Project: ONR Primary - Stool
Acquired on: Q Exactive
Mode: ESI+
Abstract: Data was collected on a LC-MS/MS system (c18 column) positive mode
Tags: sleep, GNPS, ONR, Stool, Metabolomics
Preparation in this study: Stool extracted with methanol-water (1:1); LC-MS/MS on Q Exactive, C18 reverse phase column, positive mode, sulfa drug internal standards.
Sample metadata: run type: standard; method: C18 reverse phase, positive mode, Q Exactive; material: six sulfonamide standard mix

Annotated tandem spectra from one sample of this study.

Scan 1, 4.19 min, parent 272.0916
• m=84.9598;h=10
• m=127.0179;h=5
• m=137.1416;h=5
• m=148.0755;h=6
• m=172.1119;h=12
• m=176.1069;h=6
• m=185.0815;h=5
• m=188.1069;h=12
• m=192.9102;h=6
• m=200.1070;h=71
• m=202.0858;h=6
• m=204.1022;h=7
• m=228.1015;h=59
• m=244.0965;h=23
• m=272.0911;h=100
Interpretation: Main product ions: 244.0965 C14H14NO3+, 228.1015 C14H14NO2+, 200.1070 C13H14NO+, 172.1119 C12H14N+. Tentative composition C15H14NO4+. (p = 0.77)

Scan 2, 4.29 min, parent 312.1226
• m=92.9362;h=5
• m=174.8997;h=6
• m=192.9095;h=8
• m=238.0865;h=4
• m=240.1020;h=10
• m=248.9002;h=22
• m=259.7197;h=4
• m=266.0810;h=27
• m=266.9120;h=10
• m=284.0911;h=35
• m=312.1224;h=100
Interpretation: Assigned ions: 284.0911 C16H14NO4+, 266.0810 C16H12NO3+, 240.1020 C15H14NO2+. Composition C18H18NO4+; not identified further. (p = 0.95).
Structure candidates for C18H17NO4 [M+H]+, most likely first: CCOC(=O)c1cc2c(=O)c3cc(CC)ccc3oc2nc1C (0.05) | diethyl 9H-carbazole-3,6-dicarboxylate, CCOC(=O)c1ccc2[nH]c3ccc(C(=O)OCC)cc3c2c1 (0.04) | CCOC(=O)c1c2c(n(CC)c1C)C(=O)c1ccccc1C2=O (0.04) | not listed (0.87)

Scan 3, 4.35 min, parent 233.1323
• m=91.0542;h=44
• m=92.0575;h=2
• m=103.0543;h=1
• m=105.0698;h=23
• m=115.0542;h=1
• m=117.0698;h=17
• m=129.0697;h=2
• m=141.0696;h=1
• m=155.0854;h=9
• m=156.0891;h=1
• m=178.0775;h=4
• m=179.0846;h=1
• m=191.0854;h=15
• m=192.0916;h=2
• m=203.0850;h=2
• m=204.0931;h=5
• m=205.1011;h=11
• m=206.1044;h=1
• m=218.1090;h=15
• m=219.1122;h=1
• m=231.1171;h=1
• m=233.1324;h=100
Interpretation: Assigned ions: 191.0854 C15H11+, 117.0698 C9H9+, 105.0698 C8H9+, 91.0542 C7H7+. Composition C18H17+; not identified further. (p = 1.00)

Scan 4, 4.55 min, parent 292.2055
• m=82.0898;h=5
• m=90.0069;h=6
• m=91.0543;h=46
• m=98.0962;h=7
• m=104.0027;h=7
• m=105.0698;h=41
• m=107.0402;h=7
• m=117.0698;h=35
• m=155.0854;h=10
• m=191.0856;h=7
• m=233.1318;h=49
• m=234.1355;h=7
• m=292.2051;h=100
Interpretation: Peaks explained: 233.1318 C18H17+, 91.0543 C7H7+. Ion C21H26N+, likely [M+H]+ of C21H25N; structure open. (p = 0.96).
Structure candidates, most likely first: CCN(C)CCC=C1c2ccccc2CCc2ccccc21 as [M+H]+ (0.44) | CC(C)NCCC=C1c2ccccc2CCc2ccccc21 as [M+H]+ (0.17) | C[N+](C)(C)CCC=C1c2ccccc2CCc2ccccc21 as [M]+ (0.06) | not listed (0.33)

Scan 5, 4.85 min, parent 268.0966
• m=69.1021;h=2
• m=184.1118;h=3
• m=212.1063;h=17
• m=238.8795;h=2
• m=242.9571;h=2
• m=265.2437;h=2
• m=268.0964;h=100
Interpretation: Assigned ions: 212.1063 C14H14NO+, 184.1118 C13H14N+. Composition C16H14NO3+; not identified further. (p = 0.99).
Structure candidates, most likely first: Coumarin 343, O=C(O)c1cc2cc3c4c(c2oc1=O)CCCN4CCC3 as [M+H-H2O]+ (0.30) | 1-(4-methoxyphenyl)-4-phenylazetidine-2,3-dione, COc1ccc(N2C(=O)C(=O)C2c2ccccc2)cc1 as [M+H]+ (0.04) | not listed (0.66)

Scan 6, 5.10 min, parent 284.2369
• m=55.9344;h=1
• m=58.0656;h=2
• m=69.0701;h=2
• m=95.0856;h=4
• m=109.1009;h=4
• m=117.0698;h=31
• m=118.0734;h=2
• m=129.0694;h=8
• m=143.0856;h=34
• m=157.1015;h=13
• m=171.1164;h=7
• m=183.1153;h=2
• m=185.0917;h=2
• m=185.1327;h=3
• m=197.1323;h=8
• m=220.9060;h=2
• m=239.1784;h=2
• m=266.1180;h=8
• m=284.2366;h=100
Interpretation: Peaks explained: 157.1015 C12H13+, 143.0856 C11H11+, 129.0694 C10H9+, 117.0698 C9H9+. Composition C20H30N+; not identified further. (p = 1.00)

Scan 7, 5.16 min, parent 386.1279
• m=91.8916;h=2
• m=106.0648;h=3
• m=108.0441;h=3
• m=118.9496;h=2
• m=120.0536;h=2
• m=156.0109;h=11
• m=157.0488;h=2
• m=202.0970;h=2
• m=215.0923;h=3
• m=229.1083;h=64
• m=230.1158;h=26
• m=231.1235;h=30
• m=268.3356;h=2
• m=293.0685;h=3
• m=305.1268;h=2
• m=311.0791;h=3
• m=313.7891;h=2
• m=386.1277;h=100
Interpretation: Main product ions: 231.1235 C12H15N4O+, 229.1083 C12H13N4O+, 156.0109 C6H6NO2S+. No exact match. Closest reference: Sulfapyrazole, Cc1cc(NS(=O)(=O)c2ccc(N)cc2)n(-c2ccccc2)n1 ([M+H]+ 329.1067), shifted by +57.0215 (+C2H3NO). Ion C18H20N5O3S+, neutral C18H19N5O3S. Treat the relationship as a lead only.

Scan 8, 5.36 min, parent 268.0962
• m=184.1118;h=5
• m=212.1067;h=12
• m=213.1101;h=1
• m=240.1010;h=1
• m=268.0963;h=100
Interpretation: Peaks explained: 240.1010 C15H14NO2+, 212.1067 C14H14NO+, 184.1118 C13H14N+. Composition C16H14NO3+; not identified further. (p = 0.99).
Structure candidates for C16H15NO4 [M+H-H2O]+, most likely first: Coumarin 343, O=C(O)c1cc2cc3c4c(c2oc1=O)CCCN4CCC3 (0.30) | not listed (0.70)

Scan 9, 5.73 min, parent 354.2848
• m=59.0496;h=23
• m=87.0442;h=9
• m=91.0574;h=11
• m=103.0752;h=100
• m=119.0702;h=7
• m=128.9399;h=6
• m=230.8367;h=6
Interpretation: Assigned ions: 103.0752 C5H11O2+, 87.0442 C4H7O2+, 59.0496 C3H7O+. Ion C17H40NO6+, likely [M+NH4]+ of C17H36O6; structure open. (p = 0.92).
Structure candidates for C17H36O6 [M+NH4]+, most likely first: CCCCOCCOCCOCOCCOCCOCCCC (0.42) | not listed (0.58)

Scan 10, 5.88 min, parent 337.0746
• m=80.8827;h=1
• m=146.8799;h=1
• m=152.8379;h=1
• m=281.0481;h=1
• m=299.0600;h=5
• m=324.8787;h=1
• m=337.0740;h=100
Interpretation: Unknown.

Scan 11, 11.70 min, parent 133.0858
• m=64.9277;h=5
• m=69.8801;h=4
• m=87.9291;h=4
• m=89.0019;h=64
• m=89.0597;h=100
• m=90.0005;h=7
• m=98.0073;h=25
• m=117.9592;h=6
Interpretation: Ion C6H13O3+, likely [M+H]+ of C6H12O3; structure open. (p = 0.91).
Structure candidates for C6H12O3 [M+H]+, most likely first: Paraldehyde, CC1OC(C)OC(C)O1 (0.48) | 9-Crown-3, C1COCCOCCO1 (0.13) | 2-(2-ethenoxyethoxy)ethanol, C=COCCOCCO (0.08) | not listed (0.31)
